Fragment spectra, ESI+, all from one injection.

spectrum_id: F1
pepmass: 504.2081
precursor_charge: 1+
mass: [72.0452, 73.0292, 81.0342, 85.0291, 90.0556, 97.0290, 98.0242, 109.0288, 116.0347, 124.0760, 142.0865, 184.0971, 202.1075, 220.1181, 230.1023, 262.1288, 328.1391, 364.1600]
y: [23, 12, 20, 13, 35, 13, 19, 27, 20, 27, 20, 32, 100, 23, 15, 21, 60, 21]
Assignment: C22H34NO12+; most likely C22H33NO12 as [M+H]+. No structure assigned. CE 27.5.
Annotated peaks: m/z 72.0452 C3H6NO+ | m/z 73.0292 C3H5O2+ | m/z 81.0342 C5H5O+ | m/z 85.0291 C4H5O2+ | m/z 90.0556 C3H8NO2+ | m/z 97.0290 C5H5O2+ | m/z 98.0242 C4H4NO2+ | m/z 109.0288 C6H5O2+ | m/z 116.0347 C4H6NO3+ | m/z 124.0760 C7H10NO+ | m/z 142.0865 C7H12NO2+ | m/z 184.0971 C9H14NO3+ | m/z 202.1075 C9H16NO4+ | m/z 220.1181 C9H18NO5+ | m/z 230.1023 C10H16NO5+ | m/z 262.1288 C11H20NO6+ | m/z 328.1391 C15H22NO7+ | m/z 364.1600 C15H26NO9+

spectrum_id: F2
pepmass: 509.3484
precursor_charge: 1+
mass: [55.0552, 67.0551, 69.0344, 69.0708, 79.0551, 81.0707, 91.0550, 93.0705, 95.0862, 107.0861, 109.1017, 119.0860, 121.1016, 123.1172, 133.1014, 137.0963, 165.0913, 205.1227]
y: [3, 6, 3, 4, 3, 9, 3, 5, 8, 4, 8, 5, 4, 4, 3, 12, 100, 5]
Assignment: The ion is C29H49O7+. Class: Prenol lipids. CE 27.5.
Annotated peaks: m/z 67.0551 C5H7+ | m/z 81.0707 C6H9+ | m/z 93.0705 C7H9+ | m/z 95.0862 C7H11+ | m/z 109.1017 C8H13+ | m/z 119.0860 C9H11+ | m/z 123.1172 C9H15+ | m/z 137.0963 C9H13O+ | m/z 165.0913 C10H13O2+ | m/z 205.1227 C13H17O2+

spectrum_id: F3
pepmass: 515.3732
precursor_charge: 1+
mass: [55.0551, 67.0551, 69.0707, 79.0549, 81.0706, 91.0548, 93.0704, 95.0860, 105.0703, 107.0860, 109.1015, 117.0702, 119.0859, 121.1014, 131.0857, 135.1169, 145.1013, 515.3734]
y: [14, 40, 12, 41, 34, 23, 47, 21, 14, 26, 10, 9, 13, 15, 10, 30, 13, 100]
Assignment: The ion is C32H51O5+. CE 27.5.
Annotated peaks: m/z 55.0551 C4H7+ | m/z 67.0551 C5H7+ | m/z 69.0707 C5H9+ | m/z 79.0549 C6H7+ | m/z 81.0706 C6H9+ | m/z 91.0548 C7H7+ | m/z 93.0704 C7H9+ | m/z 95.0860 C7H11+ | m/z 105.0703 C8H9+ | m/z 107.0860 C8H11+ | m/z 109.1015 C8H13+ | m/z 117.0702 C9H9+ | m/z 119.0859 C9H11+ | m/z 121.1014 C9H13+ | m/z 131.0857 C10H11+ | m/z 135.1169 C10H15+ | m/z 145.1013 C11H13+ | m/z 515.3734 precursor

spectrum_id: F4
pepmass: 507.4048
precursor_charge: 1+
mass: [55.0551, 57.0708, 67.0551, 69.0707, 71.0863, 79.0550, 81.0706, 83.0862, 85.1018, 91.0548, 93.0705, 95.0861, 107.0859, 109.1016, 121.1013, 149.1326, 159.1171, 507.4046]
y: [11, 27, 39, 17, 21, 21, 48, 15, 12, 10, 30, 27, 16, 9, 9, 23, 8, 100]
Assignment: Ion formula probably C31H55O5+. CE 27.5.
Annotated peaks: m/z 55.0551 C4H7+ | m/z 57.0708 C4H9+ | m/z 67.0551 C5H7+ | m/z 69.0707 C5H9+ | m/z 71.0863 C5H11+ | m/z 79.0550 C6H7+ | m/z 81.0706 C6H9+ | m/z 83.0862 C6H11+ | m/z 85.1018 C6H13+ | m/z 91.0548 C7H7+ | m/z 93.0705 C7H9+ | m/z 95.0861 C7H11+ | m/z 107.0859 C8H11+ | m/z 109.1016 C8H13+ | m/z 121.1013 C9H13+ | m/z 149.1326 C11H17+ | m/z 159.1171 C12H15+ | m/z 507.4046 precursor

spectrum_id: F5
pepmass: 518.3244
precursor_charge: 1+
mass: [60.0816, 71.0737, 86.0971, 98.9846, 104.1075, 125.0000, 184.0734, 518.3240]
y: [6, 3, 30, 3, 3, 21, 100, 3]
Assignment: LPC 18:3, C26H48NO7P, [M+H]+; lysophosphatidylcholine by its class-specific fragments. Double-bond position and branching are not determined. CE 27.5.
Annotated peaks: m/z 60.0816 C3H10N+ | m/z 86.0971 C5H12N+ | m/z 125.0000 C2H6O4P+ | m/z 184.0734 C5H15NO4P+ | m/z 518.3240 precursor

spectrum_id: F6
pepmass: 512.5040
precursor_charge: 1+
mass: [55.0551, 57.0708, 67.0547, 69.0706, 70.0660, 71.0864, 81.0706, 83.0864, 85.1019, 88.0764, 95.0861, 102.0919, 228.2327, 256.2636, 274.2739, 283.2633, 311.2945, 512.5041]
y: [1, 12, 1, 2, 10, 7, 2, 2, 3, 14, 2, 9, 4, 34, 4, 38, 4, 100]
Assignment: The ion is C32H66NO3+. CE 27.5.
Annotated peaks: m/z 57.0708 C4H9+ | m/z 69.0706 C5H9+ | m/z 70.0660 C4H8N+ | m/z 71.0864 C5H11+ | m/z 81.0706 C6H9+ | m/z 83.0864 C6H11+ | m/z 85.1019 C6H13+ | m/z 88.0764 C4H10NO+ | m/z 95.0861 C7H11+ | m/z 102.0919 C5H12NO+ | m/z 228.2327 C14H30NO+ | m/z 256.2636 C16H34NO+ | m/z 274.2739 C16H36NO2+ | m/z 283.2633 C18H35O2+ | m/z 311.2945 C20H39O2+ | m/z 512.5041 precursor

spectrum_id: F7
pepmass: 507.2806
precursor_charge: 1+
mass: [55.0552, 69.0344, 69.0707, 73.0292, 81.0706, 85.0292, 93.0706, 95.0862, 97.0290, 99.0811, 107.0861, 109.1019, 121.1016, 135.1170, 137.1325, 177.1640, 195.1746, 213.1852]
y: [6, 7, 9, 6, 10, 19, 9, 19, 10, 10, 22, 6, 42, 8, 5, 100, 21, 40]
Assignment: The ion is C24H43O11+. CE 27.5.
Annotated peaks: m/z 55.0552 C4H7+ | m/z 69.0344 C4H5O+ | m/z 69.0707 C5H9+ | m/z 73.0292 C3H5O2+ | m/z 81.0706 C6H9+ | m/z 85.0292 C4H5O2+ | m/z 93.0706 C7H9+ | m/z 95.0862 C7H11+ | m/z 97.0290 C5H5O2+ | m/z 99.0811 C6H11O+ | m/z 107.0861 C8H11+ | m/z 109.1019 C8H13+ | m/z 121.1016 C9H13+ | m/z 135.1170 C10H15+ | m/z 137.1325 C10H17+ | m/z 177.1640 C13H21+ | m/z 195.1746 C13H23O+ | m/z 213.1852 C13H25O2+

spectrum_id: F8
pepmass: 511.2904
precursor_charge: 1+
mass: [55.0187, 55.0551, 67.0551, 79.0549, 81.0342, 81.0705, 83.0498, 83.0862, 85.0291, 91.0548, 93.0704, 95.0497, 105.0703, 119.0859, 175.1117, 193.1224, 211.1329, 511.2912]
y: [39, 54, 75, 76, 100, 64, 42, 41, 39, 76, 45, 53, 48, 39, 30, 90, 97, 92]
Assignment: Ion formula probably C27H43O9+. CE 27.5.
Annotated peaks: m/z 55.0187 C3H3O+ | m/z 55.0551 C4H7+ | m/z 67.0551 C5H7+ | m/z 79.0549 C6H7+ | m/z 81.0342 C5H5O+ | m/z 81.0705 C6H9+ | m/z 83.0498 C5H7O+ | m/z 83.0862 C6H11+ | m/z 85.0291 C4H5O2+ | m/z 91.0548 C7H7+ | m/z 93.0704 C7H9+ | m/z 95.0497 C6H7O+ | m/z 105.0703 C8H9+ | m/z 119.0859 C9H11+ | m/z 175.1117 C12H15O+ | m/z 193.1224 C12H17O2+ | m/z 211.1329 C12H19O3+ | m/z 511.2912 precursor

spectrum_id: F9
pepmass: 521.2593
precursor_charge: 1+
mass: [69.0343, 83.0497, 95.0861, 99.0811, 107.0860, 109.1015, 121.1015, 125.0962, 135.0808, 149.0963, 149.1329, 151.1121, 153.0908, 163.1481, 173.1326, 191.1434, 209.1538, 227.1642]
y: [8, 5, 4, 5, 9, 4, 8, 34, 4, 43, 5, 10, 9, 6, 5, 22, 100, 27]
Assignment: The ion is C24H41O12+. Class: Fatty Acyls. CE 27.5.
Annotated peaks: m/z 69.0343 C4H5O+ | m/z 83.0497 C5H7O+ | m/z 99.0811 C6H11O+ | m/z 107.0860 C8H11+ | m/z 109.1015 C8H13+ | m/z 121.1015 C9H13+ | m/z 125.0962 C8H13O+ | m/z 149.0963 C10H13O+ | m/z 149.1329 C11H17+ | m/z 151.1121 C10H15O+ | m/z 153.0908 C9H13O2+ | m/z 163.1481 C12H19+ | m/z 173.1326 C13H17+ | m/z 191.1434 C13H19O+ | m/z 209.1538 C13H21O2+ | m/z 227.1642 C13H23O3+

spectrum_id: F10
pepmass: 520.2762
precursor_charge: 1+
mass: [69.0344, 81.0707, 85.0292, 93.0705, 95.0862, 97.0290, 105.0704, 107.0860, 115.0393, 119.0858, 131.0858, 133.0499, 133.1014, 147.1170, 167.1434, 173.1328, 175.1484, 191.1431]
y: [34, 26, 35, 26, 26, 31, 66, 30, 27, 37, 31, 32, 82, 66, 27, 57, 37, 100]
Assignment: C24H42NO11+; most likely C24H38O11 as [M+NH4]+. No structure assigned. CE 27.5.
Structure candidates for C24H38O11 [M+NH4]+, most likely first: 0.11 CC(=O)C=CC1=C(C)C(OC2OC(COC3OCC(O)C(O)C3O)C(O)C(O)C2O)CCC1(C)C | 0.04 CC(=O)C=CC1=C(C)CC(OC2OC(COC3OCC(O)C(O)C3O)C(O)C(O)C2O)CC1(C)C (in silico) | 0.03 CC(=O)C=CC1=C(C)C(OC2OC(COC3OC(CO)C(O)C3O)C(O)C(O)C2O)CCC1(C)C | 0.82 none of these
Annotated peaks: m/z 69.0344 C4H5O+ | m/z 81.0707 C6H9+ | m/z 85.0292 C4H5O2+ | m/z 93.0705 C7H9+ | m/z 95.0862 C7H11+ | m/z 97.0290 C5H5O2+ | m/z 105.0704 C8H9+ | m/z 107.0860 C8H11+ | m/z 115.0393 C5H7O3+ | m/z 119.0858 C9H11+ | m/z 131.0858 C10H11+ | m/z 133.0499 C5H9O4+ | m/z 133.1014 C10H13+ | m/z 147.1170 C11H15+ | m/z 167.1434 C11H19O+ | m/z 173.1328 C13H17+ | m/z 175.1484 C13H19+ | m/z 191.1431 C13H19O+

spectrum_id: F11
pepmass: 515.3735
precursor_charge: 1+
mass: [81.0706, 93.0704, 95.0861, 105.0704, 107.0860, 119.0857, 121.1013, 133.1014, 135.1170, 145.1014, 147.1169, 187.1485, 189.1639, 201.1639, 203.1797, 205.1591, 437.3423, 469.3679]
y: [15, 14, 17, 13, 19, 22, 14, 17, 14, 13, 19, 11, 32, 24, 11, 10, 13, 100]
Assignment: Level 3: related to the [M+H]+ ion of Hederagenin, CC1(C)CCC2(C(=O)O)CCC3(C)C(=CCC4C5(C)CCC(O)C(C)(CO)C5CCC43C)C2C1, with +C2H2O (+42.0106 Da). Likely C32H50O5, observed as [M+H]+. The scaffold is a hypothesis. CE 27.5.
Annotated peaks: m/z 81.0706 C6H9+ | m/z 93.0704 C7H9+ | m/z 95.0861 C7H11+ | m/z 105.0704 C8H9+ | m/z 107.0860 C8H11+ | m/z 119.0857 C9H11+ | m/z 121.1013 C9H13+ | m/z 133.1014 C10H13+ | m/z 135.1170 C10H15+ | m/z 145.1014 C11H13+ | m/z 147.1169 C11H15+ | m/z 187.1485 C14H19+ | m/z 189.1639 C14H21+ | m/z 201.1639 C15H21+ | m/z 203.1797 C15H23+ | m/z 205.1591 C14H21O+ | m/z 437.3423 C30H45O2+ | m/z 469.3679 C31H49O3+

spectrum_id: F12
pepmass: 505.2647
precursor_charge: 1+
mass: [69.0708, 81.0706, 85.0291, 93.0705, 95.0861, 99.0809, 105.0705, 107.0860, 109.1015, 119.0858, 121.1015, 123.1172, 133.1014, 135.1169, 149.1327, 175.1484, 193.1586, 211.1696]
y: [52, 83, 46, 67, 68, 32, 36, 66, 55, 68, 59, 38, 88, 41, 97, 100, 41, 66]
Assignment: [M+H]+ of C24H40O11; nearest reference CC1=CC(=O)CC(C)(C)C1CCC(C)OC1OC(COC2OCC(O)C(O)C2O)C(O)C(O)C1O, or a close isomer. (Fatty Acyls). CE 27.5.
Annotated peaks: m/z 69.0708 C5H9+ | m/z 81.0706 C6H9+ | m/z 85.0291 C4H5O2+ | m/z 93.0705 C7H9+ | m/z 95.0861 C7H11+ | m/z 99.0809 C6H11O+ | m/z 105.0705 C8H9+ | m/z 107.0860 C8H11+ | m/z 109.1015 C8H13+ | m/z 119.0858 C9H11+ | m/z 121.1015 C9H13+ | m/z 123.1172 C9H15+ | m/z 133.1014 C10H13+ | m/z 135.1169 C10H15+ | m/z 149.1327 C11H17+ | m/z 175.1484 C13H19+ | m/z 193.1586 C13H21O+

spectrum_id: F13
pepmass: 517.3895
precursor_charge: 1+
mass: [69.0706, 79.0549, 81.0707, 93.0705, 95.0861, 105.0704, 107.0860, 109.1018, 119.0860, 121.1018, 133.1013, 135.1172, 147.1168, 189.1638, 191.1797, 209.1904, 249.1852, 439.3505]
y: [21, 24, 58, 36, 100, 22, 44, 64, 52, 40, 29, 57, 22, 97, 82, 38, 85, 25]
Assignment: Level 3: related to the [M+H]+ ion of 4,5,9,9,13,20,20-heptamethyl-24-oxahexacyclo[17.3.2.0<1,18>.0<4,17>.0<5,14>.0< 8,13>]tetracos-10-yl acetate, CC(=O)OC1CCC2(C)C(CCC3(C)C2CCC2C4C5OCC4(CCC5(C)C)CCC23C)C1(C)C, with +O2 (+31.9898 Da). That gives C32H52O5 ([M+H]+). Probably two more oxygens; the site is not known. Treat the relationship as a lead only. CE 27.5.
Annotated peaks: m/z 69.0706 C5H9+ | m/z 79.0549 C6H7+ | m/z 81.0707 C6H9+ | m/z 93.0705 C7H9+ | m/z 95.0861 C7H11+ | m/z 105.0704 C8H9+ | m/z 107.0860 C8H11+ | m/z 109.1018 C8H13+ | m/z 119.0860 C9H11+ | m/z 121.1018 C9H13+ | m/z 133.1013 C10H13+ | m/z 135.1172 C10H15+ | m/z 147.1168 C11H15+ | m/z 189.1638 C14H21+ | m/z 191.1797 C14H23+ | m/z 249.1852 C16H25O2+

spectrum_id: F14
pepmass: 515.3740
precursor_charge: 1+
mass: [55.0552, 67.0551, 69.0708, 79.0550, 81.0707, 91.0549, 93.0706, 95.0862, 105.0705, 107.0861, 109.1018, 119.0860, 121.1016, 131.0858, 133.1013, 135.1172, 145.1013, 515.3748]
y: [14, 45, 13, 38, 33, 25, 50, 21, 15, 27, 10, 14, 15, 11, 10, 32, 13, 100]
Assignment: The ion is C32H51O5+. CE 27.5.
Annotated peaks: m/z 55.0552 C4H7+ | m/z 67.0551 C5H7+ | m/z 69.0708 C5H9+ | m/z 79.0550 C6H7+ | m/z 81.0707 C6H9+ | m/z 91.0549 C7H7+ | m/z 93.0706 C7H9+ | m/z 95.0862 C7H11+ | m/z 105.0705 C8H9+ | m/z 107.0861 C8H11+ | m/z 109.1018 C8H13+ | m/z 119.0860 C9H11+ | m/z 121.1016 C9H13+ | m/z 131.0858 C10H11+ | m/z 133.1013 C10H13+ | m/z 135.1172 C10H15+ | m/z 145.1013 C11H13+ | m/z 515.3748 precursor

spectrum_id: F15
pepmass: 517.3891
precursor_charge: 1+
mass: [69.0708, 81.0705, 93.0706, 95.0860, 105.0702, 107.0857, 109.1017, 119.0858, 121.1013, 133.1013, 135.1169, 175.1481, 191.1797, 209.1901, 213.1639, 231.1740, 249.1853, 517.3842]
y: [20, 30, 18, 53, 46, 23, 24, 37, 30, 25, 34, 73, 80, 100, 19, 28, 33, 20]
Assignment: The ion is C32H53O5+. CE 27.5.
Annotated peaks: m/z 69.0708 C5H9+ | m/z 81.0705 C6H9+ | m/z 93.0706 C7H9+ | m/z 95.0860 C7H11+ | m/z 105.0702 C8H9+ | m/z 107.0857 C8H11+ | m/z 109.1017 C8H13+ | m/z 119.0858 C9H11+ | m/z 121.1013 C9H13+ | m/z 133.1013 C10H13+ | m/z 135.1169 C10H15+ | m/z 175.1481 C13H19+ | m/z 191.1797 C14H23+ | m/z 209.1901 C14H25O+ | m/z 213.1639 C16H21+ | m/z 231.1740 C16H23O+ | m/z 249.1853 C16H25O2+ | m/z 517.3842 precursor

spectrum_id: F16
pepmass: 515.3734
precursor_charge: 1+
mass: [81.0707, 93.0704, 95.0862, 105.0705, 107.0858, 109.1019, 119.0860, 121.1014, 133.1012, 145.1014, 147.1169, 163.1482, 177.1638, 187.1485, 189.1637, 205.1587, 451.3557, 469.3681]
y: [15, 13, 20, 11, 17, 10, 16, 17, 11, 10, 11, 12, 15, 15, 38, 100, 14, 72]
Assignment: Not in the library, but it fragments like Hederagenin (CC1(C)CCC2(C(=O)O)CCC3(C)C(=CCC4C5(C)CCC(O)C(C)(CO)C5CCC43C)C2C1) offset by +42.0106 = +C2H2O. Ion C32H51O5+, neutral C32H50O5. The link is tentative. CE 27.5.
Annotated peaks: m/z 81.0707 C6H9+ | m/z 93.0704 C7H9+ | m/z 95.0862 C7H11+ | m/z 105.0705 C8H9+ | m/z 107.0858 C8H11+ | m/z 109.1019 C8H13+ | m/z 119.0860 C9H11+ | m/z 121.1014 C9H13+ | m/z 133.1012 C10H13+ | m/z 145.1014 C11H13+ | m/z 147.1169 C11H15+ | m/z 163.1482 C12H19+ | m/z 177.1638 C13H21+ | m/z 187.1485 C14H19+ | m/z 189.1637 C14H21+ | m/z 205.1587 C14H21O+ | m/z 469.3681 C31H49O3+

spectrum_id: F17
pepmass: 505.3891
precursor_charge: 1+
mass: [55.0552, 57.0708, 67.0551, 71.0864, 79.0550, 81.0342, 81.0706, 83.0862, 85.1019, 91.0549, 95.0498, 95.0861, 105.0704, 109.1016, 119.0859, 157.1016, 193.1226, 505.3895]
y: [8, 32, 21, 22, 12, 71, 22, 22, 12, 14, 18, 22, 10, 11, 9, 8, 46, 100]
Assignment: The ion is C31H53O5+. CE 27.5.
Annotated peaks: m/z 55.0552 C4H7+ | m/z 57.0708 C4H9+ | m/z 67.0551 C5H7+ | m/z 71.0864 C5H11+ | m/z 79.0550 C6H7+ | m/z 81.0342 C5H5O+ | m/z 81.0706 C6H9+ | m/z 83.0862 C6H11+ | m/z 85.1019 C6H13+ | m/z 91.0549 C7H7+ | m/z 95.0498 C6H7O+ | m/z 95.0861 C7H11+ | m/z 105.0704 C8H9+ | m/z 109.1016 C8H13+ | m/z 119.0859 C9H11+ | m/z 157.1016 C12H13+ | m/z 193.1226 C12H17O2+ | m/z 505.3895 precursor

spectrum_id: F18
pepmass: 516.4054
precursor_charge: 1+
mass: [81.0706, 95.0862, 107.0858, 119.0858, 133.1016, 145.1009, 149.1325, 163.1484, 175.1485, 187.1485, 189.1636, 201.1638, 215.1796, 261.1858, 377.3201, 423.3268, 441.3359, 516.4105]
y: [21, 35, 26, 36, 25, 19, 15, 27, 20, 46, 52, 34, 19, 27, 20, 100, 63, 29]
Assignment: The ion is C32H54NO4+. CE 27.5.
Annotated peaks: m/z 81.0706 C6H9+ | m/z 95.0862 C7H11+ | m/z 107.0858 C8H11+ | m/z 119.0858 C9H11+ | m/z 133.1016 C10H13+ | m/z 145.1009 C11H13+ | m/z 149.1325 C11H17+ | m/z 163.1484 C12H19+ | m/z 175.1485 C13H19+ | m/z 187.1485 C14H19+ | m/z 189.1636 C14H21+ | m/z 201.1638 C15H21+ | m/z 215.1796 C16H23+ | m/z 261.1858 C17H25O2+ | m/z 423.3268 C29H43O2+ | m/z 441.3359 C29H45O3+ | m/z 516.4105 precursor

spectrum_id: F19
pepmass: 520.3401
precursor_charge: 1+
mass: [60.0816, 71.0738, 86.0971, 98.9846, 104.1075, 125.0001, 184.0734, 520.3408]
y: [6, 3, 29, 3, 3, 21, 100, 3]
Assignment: [M+H]+ of LPC 18:2, C26H50NO7P (rule-based lipid annotation). CE 27.5.
Annotated peaks: m/z 60.0816 C3H10N+ | m/z 86.0971 C5H12N+ | m/z 125.0001 C2H6O4P+ | m/z 184.0734 C5H15NO4P+ | m/z 520.3408 precursor

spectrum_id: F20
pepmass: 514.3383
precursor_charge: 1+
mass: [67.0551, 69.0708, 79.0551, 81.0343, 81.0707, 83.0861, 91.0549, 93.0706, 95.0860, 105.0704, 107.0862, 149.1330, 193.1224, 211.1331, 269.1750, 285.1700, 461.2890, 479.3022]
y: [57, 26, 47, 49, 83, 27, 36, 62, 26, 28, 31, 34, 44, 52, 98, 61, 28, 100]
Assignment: C27H48NO8+; most likely C27H44O8 as [M+NH4]+. No structure assigned. CE 27.5.
Annotated peaks: m/z 67.0551 C5H7+ | m/z 69.0708 C5H9+ | m/z 79.0551 C6H7+ | m/z 81.0343 C5H5O+ | m/z 81.0707 C6H9+ | m/z 83.0861 C6H11+ | m/z 91.0549 C7H7+ | m/z 93.0706 C7H9+ | m/z 95.0860 C7H11+ | m/z 105.0704 C8H9+ | m/z 107.0862 C8H11+ | m/z 149.1330 C11H17+ | m/z 193.1224 C12H17O2+ | m/z 211.1331 C12H19O3+ | m/z 269.1750 C15H25O4+ | m/z 285.1700 C15H25O5+ | m/z 461.2890 C27H41O6+ | m/z 479.3022 C27H43O7+

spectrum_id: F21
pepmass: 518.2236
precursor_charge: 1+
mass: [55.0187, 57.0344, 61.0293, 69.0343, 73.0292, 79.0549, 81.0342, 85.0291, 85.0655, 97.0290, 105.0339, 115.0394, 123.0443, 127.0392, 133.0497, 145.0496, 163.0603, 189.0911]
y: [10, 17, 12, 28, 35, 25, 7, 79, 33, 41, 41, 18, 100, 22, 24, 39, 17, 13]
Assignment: C23H36NO12+; most likely C23H32O12 as [M+NH4]+. No structure assigned. CE 27.5.
Annotated peaks: m/z 55.0187 C3H3O+ | m/z 57.0344 C3H5O+ | m/z 61.0293 C2H5O2+ | m/z 69.0343 C4H5O+ | m/z 73.0292 C3H5O2+ | m/z 79.0549 C6H7+ | m/z 81.0342 C5H5O+ | m/z 85.0291 C4H5O2+ | m/z 85.0655 C5H9O+ | m/z 97.0290 C5H5O2+ | m/z 105.0339 C7H5O+ | m/z 115.0394 C5H7O3+ | m/z 123.0443 C7H7O2+ | m/z 127.0392 C6H7O3+ | m/z 133.0497 C5H9O4+ | m/z 145.0496 C6H9O4+ | m/z 163.0603 C6H11O5+ | m/z 189.0911 C12H13O2+

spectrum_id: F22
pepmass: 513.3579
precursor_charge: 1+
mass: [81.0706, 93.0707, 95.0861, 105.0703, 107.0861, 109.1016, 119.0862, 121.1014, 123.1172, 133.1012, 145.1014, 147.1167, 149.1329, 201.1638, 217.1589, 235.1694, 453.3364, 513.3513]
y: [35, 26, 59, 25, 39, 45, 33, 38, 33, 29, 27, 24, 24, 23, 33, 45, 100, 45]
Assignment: The ion is C32H49O5+. CE 27.5.
Annotated peaks: m/z 81.0706 C6H9+ | m/z 93.0707 C7H9+ | m/z 95.0861 C7H11+ | m/z 105.0703 C8H9+ | m/z 107.0861 C8H11+ | m/z 109.1016 C8H13+ | m/z 119.0862 C9H11+ | m/z 121.1014 C9H13+ | m/z 123.1172 C9H15+ | m/z 133.1012 C10H13+ | m/z 145.1014 C11H13+ | m/z 147.1167 C11H15+ | m/z 149.1329 C11H17+ | m/z 201.1638 C15H21+ | m/z 217.1589 C15H21O+ | m/z 235.1694 C15H23O2+ | m/z 453.3364 C30H45O3+

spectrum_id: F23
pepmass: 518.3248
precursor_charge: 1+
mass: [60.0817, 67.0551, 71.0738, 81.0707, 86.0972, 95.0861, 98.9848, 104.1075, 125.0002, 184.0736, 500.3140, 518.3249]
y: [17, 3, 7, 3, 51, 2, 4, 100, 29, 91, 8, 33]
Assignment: Lipid: LPC 18:3 (C26H48NO7P, [M+H]+). The chain is known only by its carbons and double bonds. CE 27.5.
Annotated peaks: m/z 60.0817 C3H10N+ | m/z 86.0972 C5H12N+ | m/z 98.9848 H4O4P+ | m/z 104.1075 C5H14NO+ | m/z 125.0002 C2H6O4P+ | m/z 184.0736 C5H15NO4P+ | m/z 500.3140 C26H47NO6P+ | m/z 518.3249 precursor

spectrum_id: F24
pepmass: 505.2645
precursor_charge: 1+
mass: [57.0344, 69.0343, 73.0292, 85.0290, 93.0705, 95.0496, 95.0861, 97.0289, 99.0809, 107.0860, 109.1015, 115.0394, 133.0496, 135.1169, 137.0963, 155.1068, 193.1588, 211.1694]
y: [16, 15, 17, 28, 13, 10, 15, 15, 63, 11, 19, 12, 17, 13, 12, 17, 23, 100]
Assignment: The ion is C24H41O11+. CE 27.5.
Annotated peaks: m/z 57.0344 C3H5O+ | m/z 69.0343 C4H5O+ | m/z 73.0292 C3H5O2+ | m/z 85.0290 C4H5O2+ | m/z 93.0705 C7H9+ | m/z 95.0496 C6H7O+ | m/z 95.0861 C7H11+ | m/z 97.0289 C5H5O2+ | m/z 99.0809 C6H11O+ | m/z 107.0860 C8H11+ | m/z 109.1015 C8H13+ | m/z 115.0394 C5H7O3+ | m/z 133.0496 C5H9O4+ | m/z 135.1169 C10H15+ | m/z 137.0963 C9H13O+ | m/z 155.1068 C9H15O2+ | m/z 193.1588 C13H21O+ | m/z 211.1694 C13H23O2+

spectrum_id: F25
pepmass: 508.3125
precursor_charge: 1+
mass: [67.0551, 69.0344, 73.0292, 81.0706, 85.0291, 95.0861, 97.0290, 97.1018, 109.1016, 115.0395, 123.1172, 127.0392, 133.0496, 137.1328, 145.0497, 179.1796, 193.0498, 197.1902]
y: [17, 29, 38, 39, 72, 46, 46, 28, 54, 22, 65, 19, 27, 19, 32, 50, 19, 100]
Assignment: C24H46NO10+; most likely C24H42O10 as [M+NH4]+. No structure assigned. CE 27.5.
Annotated peaks: m/z 67.0551 C5H7+ | m/z 69.0344 C4H5O+ | m/z 73.0292 C3H5O2+ | m/z 81.0706 C6H9+ | m/z 85.0291 C4H5O2+ | m/z 95.0861 C7H11+ | m/z 97.0290 C5H5O2+ | m/z 97.1018 C7H13+ | m/z 109.1016 C8H13+ | m/z 115.0395 C5H7O3+ | m/z 123.1172 C9H15+ | m/z 127.0392 C6H7O3+ | m/z 133.0496 C5H9O4+ | m/z 137.1328 C10H17+ | m/z 145.0497 C6H9O4+ | m/z 179.1796 C13H23+ | m/z 193.0498 C10H9O4+ | m/z 197.1902 C13H25O+

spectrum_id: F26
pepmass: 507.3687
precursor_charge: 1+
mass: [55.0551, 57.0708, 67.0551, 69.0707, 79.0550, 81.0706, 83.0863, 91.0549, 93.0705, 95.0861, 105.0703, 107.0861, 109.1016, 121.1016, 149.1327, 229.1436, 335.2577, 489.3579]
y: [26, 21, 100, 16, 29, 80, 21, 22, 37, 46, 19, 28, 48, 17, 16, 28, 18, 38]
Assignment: The ion is C30H51O6+. CE 27.5.
Annotated peaks: m/z 55.0551 C4H7+ | m/z 57.0708 C4H9+ | m/z 67.0551 C5H7+ | m/z 69.0707 C5H9+ | m/z 79.0550 C6H7+ | m/z 81.0706 C6H9+ | m/z 83.0863 C6H11+ | m/z 91.0549 C7H7+ | m/z 93.0705 C7H9+ | m/z 95.0861 C7H11+ | m/z 105.0703 C8H9+ | m/z 107.0861 C8H11+ | m/z 109.1016 C8H13+ | m/z 121.1016 C9H13+ | m/z 149.1327 C11H17+ | m/z 229.1436 C12H21O4+ | m/z 335.2577 C21H35O3+ | m/z 489.3579 C30H49O5+

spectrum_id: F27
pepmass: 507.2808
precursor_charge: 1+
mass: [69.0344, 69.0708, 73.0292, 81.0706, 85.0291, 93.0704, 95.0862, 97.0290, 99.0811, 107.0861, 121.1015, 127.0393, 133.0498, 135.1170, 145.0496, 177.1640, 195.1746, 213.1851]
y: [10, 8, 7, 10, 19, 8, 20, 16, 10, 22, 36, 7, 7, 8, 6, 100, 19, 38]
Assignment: The ion is C24H43O11+. CE 27.5.
Annotated peaks: m/z 69.0344 C4H5O+ | m/z 69.0708 C5H9+ | m/z 73.0292 C3H5O2+ | m/z 81.0706 C6H9+ | m/z 85.0291 C4H5O2+ | m/z 93.0704 C7H9+ | m/z 95.0862 C7H11+ | m/z 97.0290 C5H5O2+ | m/z 99.0811 C6H11O+ | m/z 107.0861 C8H11+ | m/z 121.1015 C9H13+ | m/z 127.0393 C6H7O3+ | m/z 133.0498 C5H9O4+ | m/z 135.1170 C10H15+ | m/z 145.0496 C6H9O4+ | m/z 177.1640 C13H21+ | m/z 195.1746 C13H23O+ | m/z 213.1851 C13H25O2+

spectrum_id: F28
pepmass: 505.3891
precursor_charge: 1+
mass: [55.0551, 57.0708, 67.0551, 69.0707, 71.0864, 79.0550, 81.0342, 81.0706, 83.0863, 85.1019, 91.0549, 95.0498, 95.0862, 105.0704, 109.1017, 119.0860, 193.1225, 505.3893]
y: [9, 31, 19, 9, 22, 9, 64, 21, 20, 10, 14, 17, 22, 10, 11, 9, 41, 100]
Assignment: The ion is C31H53O5+. CE 27.5.
Annotated peaks: m/z 55.0551 C4H7+ | m/z 57.0708 C4H9+ | m/z 67.0551 C5H7+ | m/z 69.0707 C5H9+ | m/z 71.0864 C5H11+ | m/z 79.0550 C6H7+ | m/z 81.0342 C5H5O+ | m/z 81.0706 C6H9+ | m/z 83.0863 C6H11+ | m/z 85.1019 C6H13+ | m/z 91.0549 C7H7+ | m/z 95.0498 C6H7O+ | m/z 95.0862 C7H11+ | m/z 105.0704 C8H9+ | m/z 109.1017 C8H13+ | m/z 119.0860 C9H11+ | m/z 193.1225 C12H17O2+ | m/z 505.3893 precursor

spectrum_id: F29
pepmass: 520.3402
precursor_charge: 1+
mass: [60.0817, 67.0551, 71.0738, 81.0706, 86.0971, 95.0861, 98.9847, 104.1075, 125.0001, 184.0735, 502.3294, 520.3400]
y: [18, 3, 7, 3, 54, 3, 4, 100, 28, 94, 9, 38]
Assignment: lysophosphatidylcholine; LPC 18:2; C26H50NO7P; [M+H]+. The chain is known only by its carbons and double bonds. CE 27.5.
Annotated peaks: m/z 60.0817 C3H10N+ | m/z 86.0971 C5H12N+ | m/z 98.9847 H4O4P+ | m/z 104.1075 C5H14NO+ | m/z 125.0001 C2H6O4P+ | m/z 184.0735 C5H15NO4P+ | m/z 502.3294 C26H49NO6P+ | m/z 520.3400 precursor

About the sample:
Species named by the depositors: Camellia sinensis
Acquired on: Q Exactive
Study: Reference metabolome of Camellia sinensis, several tissues, redundant spectra removed
